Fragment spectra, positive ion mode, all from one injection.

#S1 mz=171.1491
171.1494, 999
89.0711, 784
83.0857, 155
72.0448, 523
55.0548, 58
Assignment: C9H19N2O+; most likely C9H18N2O as [M+H]+. No structure assigned. Retention 385 s.
Possible structures for C9H18N2O [M+H]+ (probability): 3-Cyclohexyl-1,1-dimethylurea, CN(C)C(=O)NC1CCCCC1 (0.28); not listed (0.72)
Fragment ions: 171.1494 = precursor; 89.0711 = C3H9N2O+; 83.0857 = C6H11+; 72.0448 = C3H6NO+; 55.0548 = C4H7+

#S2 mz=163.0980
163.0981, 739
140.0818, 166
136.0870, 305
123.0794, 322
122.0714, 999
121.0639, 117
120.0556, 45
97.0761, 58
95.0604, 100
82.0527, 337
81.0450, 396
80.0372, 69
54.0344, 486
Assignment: Composition C8H11N4+; not identified further. Retention 383 s.
Fragment ions: 163.0981 = precursor; 136.0870 = C7H10N3+; 122.0714 = C6H8N3+; 121.0639 = C6H7N3+•; 120.0556 = C6H6N3+; 97.0761 = C5H9N2+; 95.0604 = C5H7N2+; 81.0450 = C4H5N2+; 54.0344 = C3H4N+

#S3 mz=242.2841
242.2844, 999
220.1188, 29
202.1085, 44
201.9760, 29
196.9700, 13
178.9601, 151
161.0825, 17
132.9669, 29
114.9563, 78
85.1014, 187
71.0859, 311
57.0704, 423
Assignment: Composition C16H36N+; not identified further. Retention 380 s.
Fragment ions: 242.2844 = precursor; 85.1014 = C6H13+; 71.0859 = C5H11+; 57.0704 = C4H9+

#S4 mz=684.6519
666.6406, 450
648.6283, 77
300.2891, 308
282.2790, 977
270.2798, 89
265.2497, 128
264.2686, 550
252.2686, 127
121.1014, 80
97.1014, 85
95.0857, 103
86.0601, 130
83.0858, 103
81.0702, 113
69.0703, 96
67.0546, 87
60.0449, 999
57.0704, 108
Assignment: C42H86NO5+; most likely C42H85NO5 as [M+H]+. No structure assigned. Retention 379 s.
Fragment ions: 666.6406 = C42H84NO4+; 648.6283 = C42H82NO3+; 300.2891 = C18H38NO2+; 282.2790 = C18H36NO+; 270.2798 = C17H36NO+; 264.2686 = C18H34N+; 252.2686 = C17H34N+; 97.1014 = C7H13+; 95.0857 = C7H11+; 86.0601 = C4H8NO+; 83.0858 = C6H11+; 81.0702 = C6H9+; 69.0703 = C5H9+; 67.0546 = C5H7+; 60.0449 = C2H6NO+; 57.0704 = C4H9+

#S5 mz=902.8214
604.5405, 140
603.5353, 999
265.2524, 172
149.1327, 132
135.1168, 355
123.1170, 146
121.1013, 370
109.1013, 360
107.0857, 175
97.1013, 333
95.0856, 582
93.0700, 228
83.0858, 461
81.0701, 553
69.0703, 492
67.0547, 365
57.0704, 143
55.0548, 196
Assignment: Lipid: TG 54:3 (C57H104O6, [M+NH4]+). Sum composition; the individual chains are not resolved. Retention 385 s.
Fragment ions: 603.5353 = C39H71O4+; 265.2524 = C18H33O+; 149.1327 = C11H17+; 135.1168 = C10H15+; 123.1170 = C9H15+; 109.1013 = C8H13+; 107.0857 = C8H11+; 97.1013 = C7H13+; 95.0856 = C7H11+; 93.0700 = C7H9+; 83.0858 = C6H11+; 81.0701 = C6H9+; 69.0703 = C5H9+; 67.0547 = C5H7+; 57.0704 = C4H9+; 55.0548 = C4H7+

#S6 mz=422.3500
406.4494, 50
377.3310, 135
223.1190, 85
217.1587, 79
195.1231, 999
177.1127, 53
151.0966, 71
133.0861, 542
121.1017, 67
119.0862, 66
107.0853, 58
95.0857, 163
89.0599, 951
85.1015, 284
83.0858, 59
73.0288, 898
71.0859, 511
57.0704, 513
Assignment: C22H48NO6+; most likely C22H44O6 as [M+NH4]+. No structure assigned. Retention 388 s.
Possible structures for C22H44O6 [M+NH4]+ (probability): CCCCCCCCCCCCCOCCOCCOCCOCCOC=O (in silico) (0.20); not listed (0.80)
Fragment ions: 223.1190 = C9H19O6+; 217.1587 = C15H21O+; 195.1231 = C8H19O5+; 151.0966 = C6H15O4+; 119.0862 = C9H11+; 107.0853 = C8H11+; 95.0857 = C7H11+; 85.1015 = C6H13+; 83.0858 = C6H11+; 73.0288 = C3H5O2+; 71.0859 = C5H11+; 57.0704 = C4H9+

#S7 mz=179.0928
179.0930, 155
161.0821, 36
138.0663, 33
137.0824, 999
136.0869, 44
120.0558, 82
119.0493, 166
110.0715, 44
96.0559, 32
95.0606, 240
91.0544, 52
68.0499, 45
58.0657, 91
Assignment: Composition C8H11N4O+; not identified further. Retention 387 s.
Fragment ions: 179.0930 = precursor; 137.0824 = C6H9N4+; 136.0869 = C7H10N3+; 120.0558 = C6H6N3+; 110.0715 = C5H8N3+; 95.0606 = C5H7N2+; 68.0499 = C4H6N+; 58.0657 = C3H8N+

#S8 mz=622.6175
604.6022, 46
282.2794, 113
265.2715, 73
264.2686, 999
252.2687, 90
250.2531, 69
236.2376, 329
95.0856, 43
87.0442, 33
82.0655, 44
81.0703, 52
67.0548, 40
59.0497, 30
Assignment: C40H80NO3+; most likely C40H79NO3 as [M+H]+. No structure assigned. Retention 387 s.
Fragment ions: 604.6022 = C40H78NO2+; 282.2794 = C18H36NO+; 264.2686 = C18H34N+; 252.2687 = C17H34N+; 250.2531 = C17H32N+; 236.2376 = C16H30N+; 95.0856 = C7H11+; 82.0655 = C5H8N+; 81.0703 = C6H9+; 67.0548 = C5H7+

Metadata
Sample origin: Homo sapiens
Acquired on: Q Exactive
Sample metadata: material: vagina; extract: ethanol-water (9:1); method: C18 positive ESI, Q Exactive; clinical group: healthy
Project: Amerindians UrbanizationGradient
Keywords: feces, urine, skin, urban
MassIVE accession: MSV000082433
